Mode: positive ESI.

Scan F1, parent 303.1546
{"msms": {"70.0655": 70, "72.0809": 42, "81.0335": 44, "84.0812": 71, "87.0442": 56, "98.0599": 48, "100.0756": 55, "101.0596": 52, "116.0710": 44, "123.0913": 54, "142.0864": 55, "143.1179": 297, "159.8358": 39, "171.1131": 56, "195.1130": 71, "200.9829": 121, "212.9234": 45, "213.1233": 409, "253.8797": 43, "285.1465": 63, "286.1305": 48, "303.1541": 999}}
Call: Ion formula C13H23N2O6+; adduct and structure open. Elutes at 0.3 min.
Assigned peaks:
- 70.0655: C4H8N+
- 72.0809: C4H10N+
- 81.0335: C5H5O+
- 84.0812: C5H10N+
- 87.0442: C4H7O2+
- 98.0599: C5H8NO+
- 100.0756: C5H10NO+
- 101.0596: C5H9O2+
- 116.0710: C5H10NO2+
- 123.0913: C7H11N2+
- 142.0864: C7H12NO2+
- 143.1179: C7H15N2O+
- 171.1131: C8H15N2O2+
- 195.1130: C10H15N2O2+
- 213.1233: C10H17N2O3+
- 303.1541: C13H23N2O6+ (precursor)

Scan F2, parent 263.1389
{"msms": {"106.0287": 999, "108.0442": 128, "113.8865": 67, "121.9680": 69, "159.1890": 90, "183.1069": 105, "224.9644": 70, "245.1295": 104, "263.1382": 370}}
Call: Ion C14H19N2O3+, likely [M+H]+ of C14H18N2O3; structure open. Elutes at 2.6 min.
Assigned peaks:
- 106.0287: C6H4NO+
- 108.0442: C6H6NO+
- 263.1382: C14H19N2O3+ (precursor)
Structure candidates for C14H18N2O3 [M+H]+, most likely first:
- 3-[1-(pyridine-3-carbonyl)piperidin-3-yl]propanoic acid, O=C(O)CCC1CCCN(C(=O)c2cccnc2)C1: 23%
- 3-[1-(pyridine-3-carbonyl)piperidin-4-yl]propanoic acid, O=C(O)CCC1CCN(C(=O)c2cccnc2)CC1: 6%
- something else: 71%

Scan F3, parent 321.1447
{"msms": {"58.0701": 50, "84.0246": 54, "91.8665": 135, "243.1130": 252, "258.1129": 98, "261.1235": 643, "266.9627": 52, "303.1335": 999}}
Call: Ion C16H21N2O5+, likely [M+H]+ of C16H20N2O5; structure open. Elutes at 3.0 min.
Assigned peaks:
- 243.1130: C14H15N2O2+
- 258.1129: C15H16NO3+
- 261.1235: C14H17N2O3+
- 303.1335: C16H19N2O4+

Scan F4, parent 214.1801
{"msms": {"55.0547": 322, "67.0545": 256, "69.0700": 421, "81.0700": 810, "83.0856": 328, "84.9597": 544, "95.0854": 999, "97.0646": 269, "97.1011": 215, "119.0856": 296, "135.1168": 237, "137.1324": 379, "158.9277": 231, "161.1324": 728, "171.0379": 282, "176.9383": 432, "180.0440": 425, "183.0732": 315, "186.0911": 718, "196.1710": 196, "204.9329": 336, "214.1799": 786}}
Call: Ion formula C12H24NO2+; adduct and structure open. Elutes at 3.3 min.
Assigned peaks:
- 55.0547: C4H7+
- 67.0545: C5H7+
- 69.0700: C5H9+
- 81.0700: C6H9+
- 83.0856: C6H11+
- 95.0854: C7H11+
- 97.0646: C6H9O+
- 97.1011: C7H13+
- 119.0856: C9H11+
- 135.1168: C10H15+
- 137.1324: C10H17+
- 161.1324: C12H17+
- 214.1799: C12H24NO2+ (precursor)

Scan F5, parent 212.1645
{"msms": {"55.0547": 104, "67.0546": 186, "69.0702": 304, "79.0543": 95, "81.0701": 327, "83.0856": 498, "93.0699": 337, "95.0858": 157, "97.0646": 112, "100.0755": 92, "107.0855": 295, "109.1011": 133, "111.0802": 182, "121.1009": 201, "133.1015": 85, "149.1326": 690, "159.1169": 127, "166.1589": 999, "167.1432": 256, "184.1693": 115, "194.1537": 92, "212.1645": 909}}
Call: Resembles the [M+H-H2O]+ spectrum of Dodecanedioic acid (O=C(O)CCCCCCCCCCC(=O)O, m/z 213.1485); the precursor differs by +HN -O. 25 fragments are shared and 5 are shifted. Ion formula C12H22NO2+. The link is tentative. Elutes at 3.9 min.
Assigned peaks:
- 55.0547: C4H7+
- 67.0546: C5H7+
- 69.0702: C5H9+
- 79.0543: C6H7+
- 81.0701: C6H9+
- 83.0856: C6H11+
- 93.0699: C7H9+
- 95.0858: C7H11+
- 97.0646: C6H9O+
- 107.0855: C8H11+
- 109.1011: C8H13+
- 111.0802: C7H11O+
- 121.1009: C9H13+
- 133.1015: C10H13+
- 149.1326: C11H17+
- 159.1169: C12H15+
- 166.1589: C11H20N+
- 167.1432: C11H19O+
- 212.1645: C12H22NO2+ (precursor)

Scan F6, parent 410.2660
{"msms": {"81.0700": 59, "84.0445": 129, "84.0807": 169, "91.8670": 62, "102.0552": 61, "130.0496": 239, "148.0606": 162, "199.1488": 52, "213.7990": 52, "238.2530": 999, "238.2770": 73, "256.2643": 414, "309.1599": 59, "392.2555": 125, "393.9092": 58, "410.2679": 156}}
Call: Ion formula C19H41NO6P+; adduct and structure open. Elutes at 5.7 min.
Assigned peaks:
- 81.0700: C6H9+
- 84.0445: C4H6NO+
- 84.0807: C5H10N+
- 102.0552: C4H8NO2+
- 130.0496: C5H8NO3+
- 199.1488: C15H19+
- 238.2530: C16H32N+
- 256.2643: C16H34NO+
- 392.2555: C19H39NO5P+
- 410.2679: C19H41NO6P+ (precursor)

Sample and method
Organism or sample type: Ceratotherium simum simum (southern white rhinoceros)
Acquired on: Q Exactive
Sample: material: feces; setting: zoo; sex: female; extract: methanol-water (1:1); latitude and longitude as deposited: 32.88 N, 117.23 W; health: healthy; method: C18 reverse phase, positive ESI, Q Exactive
Study: SD Zoo - Rhino fecal samples 2019
